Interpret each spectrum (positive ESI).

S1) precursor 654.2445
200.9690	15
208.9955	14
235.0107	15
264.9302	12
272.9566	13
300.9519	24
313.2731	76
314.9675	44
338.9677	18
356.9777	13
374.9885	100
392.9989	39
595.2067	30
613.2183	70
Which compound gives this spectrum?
No confident match or formula. It comes off at 848 s.

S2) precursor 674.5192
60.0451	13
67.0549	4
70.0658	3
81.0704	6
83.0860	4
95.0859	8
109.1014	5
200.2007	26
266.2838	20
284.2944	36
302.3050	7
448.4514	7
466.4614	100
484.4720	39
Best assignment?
Ion C37H72NO9+, likely [M+H]+ of C37H71NO9; structure open. (p = 0.96). It comes off at 757 s.
Assigned peaks: 60.0451 C2H6NO+ | 81.0704 C6H9+ | 95.0859 C7H11+ | 109.1014 C8H13+ | 200.2007 C12H26NO+ | 266.2838 C18H36N+ | 284.2944 C18H38NO+ | 302.3050 C18H40NO2+ | 448.4514 C30H58NO+ | 466.4614 C30H60NO2+ | 484.4720 C30H62NO3+

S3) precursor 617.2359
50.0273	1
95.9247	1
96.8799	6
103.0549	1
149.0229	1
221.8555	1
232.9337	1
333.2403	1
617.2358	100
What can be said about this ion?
Unknown. It comes off at 813 s.

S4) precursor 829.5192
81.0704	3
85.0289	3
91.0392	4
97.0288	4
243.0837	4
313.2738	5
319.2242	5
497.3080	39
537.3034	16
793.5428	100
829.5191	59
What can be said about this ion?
Not annotated. It comes off at 771 s.

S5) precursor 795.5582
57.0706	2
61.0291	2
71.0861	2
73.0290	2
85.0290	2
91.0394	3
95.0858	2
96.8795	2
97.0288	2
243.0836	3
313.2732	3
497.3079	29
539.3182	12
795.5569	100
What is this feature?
Ion C43H80NaO11+, likely [M+Na]+ of C43H80O11; structure open. (p = 0.94). It comes off at 806 s.
Assigned peaks: 57.0706 C4H9+ | 61.0291 C2H5O2+ | 71.0861 C5H11+ | 73.0290 C3H5O2+ | 85.0290 C4H5O2+ | 91.0394 C3H7O3+ | 95.0858 C7H11+ | 97.0288 C5H5O2+ | 243.0836 C9H16NaO6+ | 497.3079 C25H46NaO8+ | 795.5569 precursor

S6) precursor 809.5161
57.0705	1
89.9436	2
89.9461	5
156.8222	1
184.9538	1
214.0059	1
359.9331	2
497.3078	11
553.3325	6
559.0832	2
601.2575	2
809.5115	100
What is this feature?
No confident match or formula. It comes off at 791 s.

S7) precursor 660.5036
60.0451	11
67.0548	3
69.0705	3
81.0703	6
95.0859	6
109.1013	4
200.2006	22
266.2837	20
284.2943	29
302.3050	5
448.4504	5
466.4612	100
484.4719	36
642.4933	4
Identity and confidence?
Ion C36H70NO9+, likely [M+H]+ of C36H69NO9; structure open. Likely class: Sphingolipids. (p = 0.99). It comes off at 791 s.
Assigned peaks: 60.0451 C2H6NO+ | 81.0703 C6H9+ | 95.0859 C7H11+ | 200.2006 C12H26NO+ | 266.2837 C18H36N+ | 284.2943 C18H38NO+ | 302.3050 C18H40NO2+ | 466.4612 C30H60NO2+ | 484.4719 C30H62NO3+
Ranked candidates for C36H69NO9 [M+H]+: CCCCCCCCCCCCCCCC(O)C(COC1OC(C(=O)O)C(O)C(O)C1O)NC(=O)CCCCCCCCCCC (in silico): 20% | other: 80%

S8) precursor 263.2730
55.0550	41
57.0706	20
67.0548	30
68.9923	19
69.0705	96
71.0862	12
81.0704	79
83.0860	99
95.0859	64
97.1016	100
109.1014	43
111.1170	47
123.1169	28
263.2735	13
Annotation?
The ion is C19H35+. (p = 1.00). It comes off at 779 s.
Assigned peaks: 55.0550 C4H7+ | 57.0706 C4H9+ | 67.0548 C5H7+ | 69.0705 C5H9+ | 71.0862 C5H11+ | 81.0704 C6H9+ | 83.0860 C6H11+ | 95.0859 C7H11+ | 97.1016 C7H13+ | 109.1014 C8H13+ | 111.1170 C8H15+ | 123.1169 C9H15+ | 263.2735 precursor

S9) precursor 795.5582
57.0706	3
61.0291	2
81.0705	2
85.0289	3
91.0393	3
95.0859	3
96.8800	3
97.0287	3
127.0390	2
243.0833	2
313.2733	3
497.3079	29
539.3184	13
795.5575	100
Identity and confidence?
Ion C43H80NaO11+, likely [M+Na]+ of C43H80O11; structure open. (p = 0.94). It comes off at 780 s.
Assigned peaks: 57.0706 C4H9+ | 61.0291 C2H5O2+ | 81.0705 C6H9+ | 85.0289 C4H5O2+ | 91.0393 C3H7O3+ | 95.0859 C7H11+ | 97.0287 C5H5O2+ | 127.0390 C6H7O3+ | 313.2733 C19H37O3+ | 497.3079 C25H46NaO8+ | 539.3184 C27H48NaO9+ | 795.5575 precursor

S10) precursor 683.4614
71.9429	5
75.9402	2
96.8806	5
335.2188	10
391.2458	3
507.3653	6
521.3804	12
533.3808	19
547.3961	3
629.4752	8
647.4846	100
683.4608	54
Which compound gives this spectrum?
Unassigned. It comes off at 762 s.

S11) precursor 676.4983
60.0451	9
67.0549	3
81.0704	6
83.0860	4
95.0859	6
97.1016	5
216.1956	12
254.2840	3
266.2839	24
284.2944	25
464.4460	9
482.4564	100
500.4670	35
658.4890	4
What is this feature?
Ion C36H70NO10+, likely [M+H]+ of C36H69NO10; structure open. (p = 0.96). It comes off at 801 s.
Assigned peaks: 60.0451 C2H6NO+ | 81.0704 C6H9+ | 83.0860 C6H11+ | 95.0859 C7H11+ | 97.1016 C7H13+ | 216.1956 C12H26NO2+ | 266.2839 C18H36N+ | 284.2944 C18H38NO+ | 464.4460 C30H58NO2+ | 482.4564 C30H60NO3+ | 500.4670 C30H62NO4+
Ranked candidates for C36H69NO10 [M+H]+: CCCCCCCCCCCCCCCC(O)C(COC1OC(C(=O)O)C(O)C(O)C1O)NC(=O)C(O)CCCCCCCCCC (in silico): 19% | other: 81%

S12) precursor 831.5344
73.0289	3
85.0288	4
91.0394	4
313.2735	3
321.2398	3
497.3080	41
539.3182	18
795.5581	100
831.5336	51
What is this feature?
No annotation. It comes off at 814 s.

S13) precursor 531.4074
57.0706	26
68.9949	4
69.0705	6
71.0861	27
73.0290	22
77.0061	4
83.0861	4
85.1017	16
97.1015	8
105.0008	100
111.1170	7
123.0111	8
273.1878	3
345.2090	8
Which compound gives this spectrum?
C30H58O5S, [M+H]+: CCCCCCCCCCCCOC(=O)CCSCCC(=O)OCCCCCCC(O)CCCCC or an isomer (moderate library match). Chain, branch and double-bond positions are not determined. (Organic acids and derivatives > Carboxylic acids and derivatives). It comes off at 805 s.
Assigned peaks: 71.0861 C5H11+ | 73.0290 C3H5O2+ | 77.0061 C2H5OS+ | 83.0861 C6H11+ | 85.1017 C6H13+ | 97.1015 C7H13+ | 105.0008 C3H5O2S+ | 111.1170 C8H15+ | 123.0111 C3H7O3S+ | 273.1878 C15H29O2S+ | 345.2090 C18H33O4S+

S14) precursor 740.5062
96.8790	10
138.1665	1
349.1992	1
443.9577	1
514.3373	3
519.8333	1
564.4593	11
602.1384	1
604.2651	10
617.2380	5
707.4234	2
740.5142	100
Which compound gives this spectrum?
Unassigned. It comes off at 843 s.

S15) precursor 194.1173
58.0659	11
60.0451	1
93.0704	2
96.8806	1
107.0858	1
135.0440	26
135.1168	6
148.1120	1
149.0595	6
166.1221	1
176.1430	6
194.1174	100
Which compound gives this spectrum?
The ion is C11H16NO2+. (p = 1.00). It comes off at 745 s.
Assigned peaks: 58.0659 C3H8N+ | 93.0704 C7H9+ | 135.0440 C8H7O2+ loss of C3H9N | 135.1168 C10H15+ loss of CHNO2 | 149.0595 C9H9O2+ loss of C2H7N | 194.1174 precursor
Ranked candidates for C11H16NO2 [M]+: (4-carboxyphenyl)methyl-trimethylazanium, C[N+](C)(C)Cc1ccc(C(=O)O)cc1: 30% | other: 70%

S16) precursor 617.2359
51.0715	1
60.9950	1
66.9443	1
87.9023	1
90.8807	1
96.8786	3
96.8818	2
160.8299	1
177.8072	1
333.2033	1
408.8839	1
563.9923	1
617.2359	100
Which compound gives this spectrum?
No annotation. It comes off at 826 s.

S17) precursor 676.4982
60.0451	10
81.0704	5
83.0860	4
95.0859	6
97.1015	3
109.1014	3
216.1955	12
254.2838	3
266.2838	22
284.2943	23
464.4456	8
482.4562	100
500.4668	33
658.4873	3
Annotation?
Ion C36H70NO10+, likely [M+H]+ of C36H69NO10; structure open. (p = 0.96). It comes off at 834 s.
Assigned peaks: 60.0451 C2H6NO+ | 81.0704 C6H9+ | 95.0859 C7H11+ | 216.1955 C12H26NO2+ | 266.2838 C18H36N+ | 284.2943 C18H38NO+ | 464.4456 C30H58NO2+ | 482.4562 C30H60NO3+ | 500.4668 C30H62NO4+
Ranked candidates for C36H69NO10 [M+H]+: CCCCCCCCCCCCCCCC(O)C(COC1OC(C(=O)O)C(O)C(O)C1O)NC(=O)C(O)CCCCCCCCCC (in silico): 19% | other: 81%

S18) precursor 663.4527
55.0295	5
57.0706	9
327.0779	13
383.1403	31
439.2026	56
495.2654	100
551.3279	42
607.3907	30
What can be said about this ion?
No annotation. It comes off at 762 s.

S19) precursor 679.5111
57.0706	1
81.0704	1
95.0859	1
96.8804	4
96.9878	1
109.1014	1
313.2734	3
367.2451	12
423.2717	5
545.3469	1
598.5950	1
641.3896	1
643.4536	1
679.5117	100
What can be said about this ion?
Ion C38H72NaO8+, likely [M+Na]+ of C38H72O8; structure open. (p = 0.92). It comes off at 738 s.
Assigned peaks: 57.0706 C4H9+ | 81.0704 C6H9+ | 95.0859 C7H11+ | 109.1014 C8H13+ | 313.2734 C19H37O3+ | 367.2451 C19H36NaO5+ | 423.2717 C22H40NaO6+ | 679.5117 precursor

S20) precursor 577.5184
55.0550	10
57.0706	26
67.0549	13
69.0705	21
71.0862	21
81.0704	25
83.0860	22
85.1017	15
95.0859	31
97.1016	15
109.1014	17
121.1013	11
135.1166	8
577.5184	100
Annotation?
The ion is C37H69O4+. Likely class: Glycerolipids. (p = 1.00). It comes off at 731 s.
Assigned peaks: 55.0550 C4H7+ | 57.0706 C4H9+ | 67.0549 C5H7+ | 69.0705 C5H9+ | 71.0862 C5H11+ | 81.0704 C6H9+ | 83.0860 C6H11+ | 85.1017 C6H13+ | 95.0859 C7H11+ | 97.1016 C7H13+ | 109.1014 C8H13+ | 121.1013 C9H13+ | 135.1166 C10H15+ | 577.5184 precursor

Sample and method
Source given for the study: environmental samples
Instrument: QExactive+
Study design: Interlaboratory ring trial of non-targeted LC-MS/MS of dissolved organic matter (DOM). Seawater DOM extract was mixed with different amounts of Synechococcus algal extract and spiked with standards, and this data set comes from one laboratory. The design supports comparing sample types with differing algal extract proportions.
Material: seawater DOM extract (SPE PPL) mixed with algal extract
Treatment: algal extract only
Project: DOM LCMS Interlab Ring Trial - Lab 9
Tags: Interlab DOM LCMS ring trial
